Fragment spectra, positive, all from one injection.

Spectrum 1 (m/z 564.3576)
strong (>30%): 89.0593 [C4H9O2+] 133.0856 [C6H13O3+]
medium (5-30%): 87.0437 [C4H7O2+] 107.0698 177.1117 [C8H17O4+]
weak (<5%): 131.0699 [C6H11O3+] 175.0967 [C8H15O4+]
Call: Formula C24H50O13, ion [M+NH4]+. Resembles dodecaethylene glycol (O(CCOCCOCCOCCOCCO)CCOCCOCCOCCOCCOCCOCCO) but not peak for peak; possibly an isomer. Belongs to Organic oxygen compounds / Organooxygen compounds. Retention 4.0 min.

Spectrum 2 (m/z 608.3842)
strong (>30%): 89.0592 [C4H9O2+] 133.0854 [C6H13O3+]
medium (5-30%): 87.0435 [C4H7O2+] 107.0697 177.1114 [C8H17O4+]
weak (<5%): 117.0905 [C6H13O2+] 131.0699 175.0954
Call: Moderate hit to HO-PEG13-OH, OCCOCCOCCOCCOCCOCCOCCOCCOCCOCCOCCOCCOCCO; C26H54O14 as [M+NH4]+. The formula is firmer than the structure. Retention 4.1 min.

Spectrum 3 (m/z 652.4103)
strong (>30%): 89.0592 [C4H9O2+] 133.0854 [C6H13O3+]
medium (5-30%): 87.0435 [C4H7O2+] 107.0697 131.0698 [C6H11O3+] 177.1114 [C8H17O4+]
weak (<5%): 130.0861 151.0959 175.0954 [C8H15O4+]
Call: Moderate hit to HO-PEG14-OH, OCCOCCOCCOCCOCCOCCOCCOCCOCCOCCOCCOCCOCCOCCO; C28H58O15 as [M+NH4]+. The formula is firmer than the structure. Retention 4.3 min.

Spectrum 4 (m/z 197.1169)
strong (>30%): 179.1060 [C11H15O2+] 197.1173 [C11H17O3+ (precursor)]
medium (5-30%): 107.0850 [C8H11+] 133.1007 [C10H13+] 135.1163 [C10H15+] 161.0955 [C11H13O+]
weak (<5%): 72.0803 93.0694 [C7H9+] 137.0955 [C9H13O+] 143.0807 151.1111 [C10H15O+] 169.1328
Call: Putatively Loliolide (C11H16O3, [M+H]+): CC1(C)CC(O)CC2(C)OC(=O)C=C12. Retention 4.3 min.

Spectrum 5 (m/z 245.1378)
strong (>30%): 245.1379 [C12H21O5+ (precursor)]
medium (5-30%): 97.1008 [C7H13+] 125.0957 [C8H13O+] 171.1008 [C9H15O3+] 189.1117 [C9H17O4+] 199.1113 201.1113 [C10H17O4+] 203.1054 217.0491 217.0839 227.0672 227.1059 227.1241
weak (<5%): 83.0854 [C6H11+] 107.0849 [C8H11+] 135.0794 [C9H11O+] 143.1061 [C8H15O2+] 153.0902 [C9H13O2+] 185.0592 199.0744 203.0689 217.1208
Call: The ion is C12H21O5+. This ion alone may not settle the call. Confidence 0.96. Retention 4.4 min.

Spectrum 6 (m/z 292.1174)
strong (>30%): 194.0807 [C10H12NO3+] 246.1119 [C14H16NO3+] 292.1166 [C15H18NO5+ (precursor)]
medium (5-30%): 222.0756 [C11H12NO4+] 264.1224 [C14H18NO4+]
weak (<5%): 219.1010 [C13H15O3+]
Call: The ion is C15H18NO5+. Confidence 1.00. Retention 4.9 min.

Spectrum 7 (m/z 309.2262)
strong (>30%): 59.0488 [C3H7O+] 117.0906 [C6H13O2+]
medium (5-30%): 57.0332 [C3H5O+] 175.1325 [C9H19O3+] 291.1312 291.1651
weak (<5%): 77.0589 99.0798 [C6H11O+] 101.0955 115.0756 135.1019 155.0112 193.1464 249.1156 251.1311 277.1487 291.2227
Call: Likely formula C15H32O6 ([M+H]+, ion C15H33O6+). Confidence 0.99. Retention 4.9 min.
Possible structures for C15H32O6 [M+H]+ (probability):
  PPG (5), CC(O)COC(C)COC(C)COC(C)COC(C)CO: 30%
  CC(O)COCC(C)OC(C)COCC(C)OC(C)CO: 4%
  CC(O)COC(C)COCC(C)OCC(C)OCC(C)O: 4%
  something else: 62%

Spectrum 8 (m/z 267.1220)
strong (>30%): 195.0646 [C10H11O4+] 267.1218 [C14H19O5+ (precursor)]
medium (5-30%): 249.1114 [C14H17O4+]
weak (<5%): 177.0541 [C10H9O3+] 179.0697 197.0805 207.1008 [C12H15O3+] 221.1165 [C13H17O3+] 231.1007
Call: Likely formula C14H18O5 ([M+H]+, ion C14H19O5+). Confidence 0.89. Retention 5.1 min.

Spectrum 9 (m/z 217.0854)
strong (>30%): 199.0750 [C13H11O2+] 217.0855 [C13H13O3+ (precursor)]
medium (5-30%): 147.0802 [C10H11O+] 157.0645 [C11H9O+] 171.0801 [C12H11O+] 175.0750 [C11H11O2+]
weak (<5%): 143.0853 145.0645 [C10H9O+] 149.0593 [C9H9O2+] 173.0592 [C11H9O2+] 181.0643 200.0785
Call: The ion is C13H13O3+. Confidence 1.00. Retention 5.1 min.

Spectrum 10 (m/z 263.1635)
strong (>30%): 217.1582 [C15H21O+] 245.1529 [C16H21O2+] 263.1632 [C16H23O3+ (precursor)]
medium (5-30%): 147.0800 [C10H11O+] 203.1424 [C14H19O+]
weak (<5%): 161.1321 [C12H17+] 193.0490 203.0697 203.1056 205.0840 217.1233 221.1528 [C14H21O2+] 231.0640 245.0802 245.1204
Call: The ion is C16H23O3+. Confidence 1.00. Retention 5.2 min.

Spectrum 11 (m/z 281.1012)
strong (>30%): 211.0593 [C10H11O5+]
medium (5-30%): 281.1023 [C14H17O6+ (precursor)]
weak (<5%): 193.0489 195.0644 207.0285 263.1247
Call: Best ion formula, uncertain: C14H17O6+. Confidence 0.51. Retention 5.2 min.
Possible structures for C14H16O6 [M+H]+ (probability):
  2-[1,2-bis(ethenoxy)ethyl]-3,4-bis(ethenoxy)-2H-furan-5-one, C=COCC(OC=C)C1OC(=O)C(OC=C)=C1OC=C: 14%
  ethyl 2,4-diacetyloxy-6-methylbenzoate, CCOC(=O)c1c(C)cc(OC(C)=O)cc1OC(C)=O: 3%
  something else: 83%

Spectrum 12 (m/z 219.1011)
strong (>30%): 159.0800 [C11H11O+] 183.0799 [C13H11O+] 219.1011 [C13H15O3+ (precursor)]
medium (5-30%): 131.0851 [C10H11+] 144.0565 [C10H8O+•] 149.0592 [C9H9O2+] 155.0851 [C12H11+] 157.0643 [C11H9O+] 165.0693 [C13H9+] 168.0565 201.0905 [C13H13O2+]
weak (<5%): 131.0486 [C9H7O+] 133.0642 [C9H9O+] 141.0694 145.0643 [C10H9O+] 153.0694 [C12H9+] 159.1159 161.0592 [C10H9O2+] 161.0953 [C11H13O+] 173.0956 [C12H13O+] 177.0904 [C11H13O2+] 201.1260
Call: Level 3: related to the [M+H-H2O]+ ion of 8-hydroxy-3-(4-oxopentyl)-3,4-dihydroisochromen-1-one, CC(=O)CCCC1Cc2cccc(O)c2C(=O)O1, with -C (-12.0000 Da). (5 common, 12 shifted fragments) That gives C13H15O3+. The link is tentative. Retention 5.2 min.

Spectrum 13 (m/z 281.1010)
strong (>30%): 193.0490 [C10H9O4+] 281.1011 [C14H17O6+ (precursor)]
medium (5-30%): 211.0595 [C10H11O5+] 221.0802 [C12H13O4+] 263.0906 [C14H15O5+]
weak (<5%): 69.0331 [C4H5O+] 167.0697 193.0829 203.0697 [C12H11O3+] 223.0595 235.0959 [C13H15O4+] 239.0905 [C12H15O5+] 245.0802 [C14H13O4+] 249.2036
Call: Likely formula C14H16O6 ([M+H]+, ion C14H17O6+). Confidence 0.81. Retention 5.4 min.

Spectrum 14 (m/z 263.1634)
strong (>30%): 263.1635 [C16H23O3+ (precursor)]
medium (5-30%): 205.1219 [C13H17O2+] 217.1582 [C15H21O+] 245.1531 [C16H21O2+]
weak (<5%): 147.0801 [C10H11O+] 175.0750 189.1270 199.1479 203.1426 [C14H19O+] 221.0803 221.1530
Call: The ion is C16H23O3+. Confidence 1.00. Retention 5.4 min.

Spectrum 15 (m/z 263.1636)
strong (>30%): 263.1634 [C16H23O3+ (precursor)]
medium (5-30%): 217.1582 [C15H21O+] 245.1530 [C16H21O2+]
weak (<5%): 147.0801 [C10H11O+] 175.0751 189.1269 199.1477 203.0701 203.1424 [C14H19O+] 205.1218 [C13H17O2+] 217.1209 221.0805 221.1528 245.1157
Call: The ion is C16H23O3+. Confidence 1.00. Retention 5.4 min.

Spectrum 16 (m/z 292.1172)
strong (>30%): 194.0805 [C10H12NO3+] 246.1116 [C14H16NO3+] 292.1169 [C15H18NO5+ (precursor)]
medium (5-30%): 219.1009 [C13H15O3+] 222.0753 [C11H12NO4+] 264.1219 [C14H18NO4+]
Call: The ion is C15H18NO5+. Confidence 1.00. Retention 5.5 min.

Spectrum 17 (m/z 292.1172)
strong (>30%): 194.0804 [C10H12NO3+] 246.1115 [C14H16NO3+] 292.1168 [C15H18NO5+ (precursor)]
medium (5-30%): 222.0752 [C11H12NO4+] 264.1220 [C14H18NO4+]
weak (<5%): 219.1003 [C13H15O3+]
Call: The ion is C15H18NO5+. Confidence 1.00. Retention 5.6 min.

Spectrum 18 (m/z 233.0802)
strong (>30%): 173.0592 [C11H9O2+] 197.0592 [C13H9O2+] 215.0697 [C13H11O3+] 233.0801 [C13H13O4+ (precursor)]
medium (5-30%): 145.0644 [C10H9O+] 187.0749 [C12H11O2+]
weak (<5%): 119.0490 191.0697 [C11H11O3+] 215.1066
Call: The ion is C13H13O4+. Confidence 1.00. Retention 5.7 min.

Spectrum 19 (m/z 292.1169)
strong (>30%): 194.0807 [C10H12NO3+] 246.1118 [C14H16NO3+] 292.1173 [C15H18NO5+ (precursor)]
medium (5-30%): 219.1011 [C13H15O3+] 222.0755 [C11H12NO4+] 264.1223 [C14H18NO4+]
weak (<5%): 98.0596
Call: The ion is C15H18NO5+. Confidence 1.00. Retention 5.7 min.

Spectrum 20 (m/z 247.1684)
strong (>30%): 247.1682 [C16H23O2+ (precursor)]
medium (5-30%): 189.1267 [C13H17O+] 229.1579 [C16H21O+]
weak (<5%): 121.1008 [C9H13+] 133.1006 [C10H13+] 135.0799 [C9H11O+] 147.0800 [C10H11O+] 173.0956 [C12H13O+] 173.1318 [C13H17+] 174.1397 [C13H18+•] 177.1630 [C13H21+] 187.1109 [C13H15O+] 187.1475 [C14H19+] 191.1056 [C12H15O2+] 201.1264 [C14H17O+] 201.1628 [C15H21+] 203.1418 [C14H19O+] 205.0852 205.1210 [C13H17O2+] 205.1577 [C14H21O+] 229.0851 229.1269
Call: The ion is C16H23O2+. Confidence 1.00. Retention 5.8 min.

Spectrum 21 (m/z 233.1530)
strong (>30%): 233.1519 [C15H21O2+ (precursor)]
medium (5-30%): 119.0851 [C9H11+] 173.1319 [C13H17+] 175.1111 [C12H15O+] 191.0696 197.1318 [C15H17+] 215.0695 215.1421 [C15H19O+]
weak (<5%): 131.0849 [C10H11+] 133.1009 [C10H13+] 145.1005 [C11H13+] 159.0796 [C11H11O+] 159.1162 [C12H15+] 163.1111 [C11H15O+] 171.1161 [C13H15+] 173.0954 [C12H13O+] 177.0905 [C11H13O2+] 187.1110 [C13H15O+] 187.1474 [C14H19+] 191.1057 [C12H15O2+] 191.1425 [C13H19O+] 215.1054
Call: The ion is C15H21O2+. Confidence 1.00. Retention 6.2 min.

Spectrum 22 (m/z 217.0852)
strong (>30%): 199.0749 [C13H11O2+] 217.0853 [C13H13O3+ (precursor)]
medium (5-30%): 147.0800 [C10H11O+] 157.0644 [C11H9O+] 171.0800 [C12H11O+] 175.0749 [C11H11O2+]
weak (<5%): 143.0851 145.0645 [C10H9O+] 149.0593 [C9H9O2+] 173.0592 [C11H9O2+] 181.0643 184.0516 189.0904 200.0784
Call: Likely formula C13H12O3 ([M+H]+, ion C13H13O3+). Confidence 0.86. Retention 6.2 min.

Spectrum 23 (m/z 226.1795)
strong (>30%): 180.1740 [C12H22N+] 226.1793 [C13H24NO2+ (precursor)]
medium (5-30%): 81.0694 [C6H9+] 163.1476 [C12H19+] 173.1319 [C13H17+] 181.1579 [C12H21O+] 198.1846 [C12H24NO+] 208.1685 [C13H22NO+]
weak (<5%): 83.0851 [C6H11+] 95.0849 [C7H11+] 97.1007 [C7H13+] 100.0752 [C5H10NO+] 107.0850 [C8H11+] 111.0798 [C7H11O+] 114.0907 [C6H12NO+] 121.1007 [C9H13+] 124.1116 [C8H14N+] 125.0957 [C8H13O+] 128.1065 [C7H14NO+] 138.1275 [C9H16N+] 190.1582 [C13H20N+] 209.1528 [C13H21O2+]
Call: The ion is C13H24NO2+. Confidence 1.00. Retention 6.4 min.

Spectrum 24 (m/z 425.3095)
strong (>30%): 59.0487 [C3H7O+] 117.0904 [C6H13O2+]
medium (5-30%): 99.0798 [C6H11O+] 115.0747 [C6H11O2+] 175.1321 [C9H19O3+]
weak (<5%): 57.0331 [C3H5O+] 77.0589 101.0956 135.1012 233.1745 [C12H25O4+]
Call: Putatively PPG (7) (C21H44O8, [M+H]+): CC(O)COC(C)COC(C)COC(C)COC(C)COC(C)COC(C)CO. Retention 6.5 min.

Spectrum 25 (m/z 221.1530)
strong (>30%): 221.1522 [C14H21O2+ (precursor)]
medium (5-30%): 159.1165 [C12H15+] 161.0956 [C11H13O+] 161.1320 [C12H17+] 163.1112 [C11H15O+] 175.1113 [C12H15O+] 185.1318 [C14H17+] 203.1424 [C14H19O+] 215.0487
weak (<5%): 107.0848 [C8H11+] 109.0643 [C7H9O+] 119.0852 [C9H11+] 121.1007 [C9H13+] 133.1008 [C10H13+] 145.1006 [C11H13+] 147.0802 [C10H11O+] 165.0904 [C10H13O2+] 175.1474 [C13H19+] 179.1419 [C12H19O+] 201.0329 203.1061 211.0532
Call: The ion is C14H21O2+. Confidence 1.00. Retention 6.6 min.

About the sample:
Source given for the study: environmental samples
Acquired on: LTQ Orbitrap Elite
Run details: material: sea spray aerosol on filter
Study: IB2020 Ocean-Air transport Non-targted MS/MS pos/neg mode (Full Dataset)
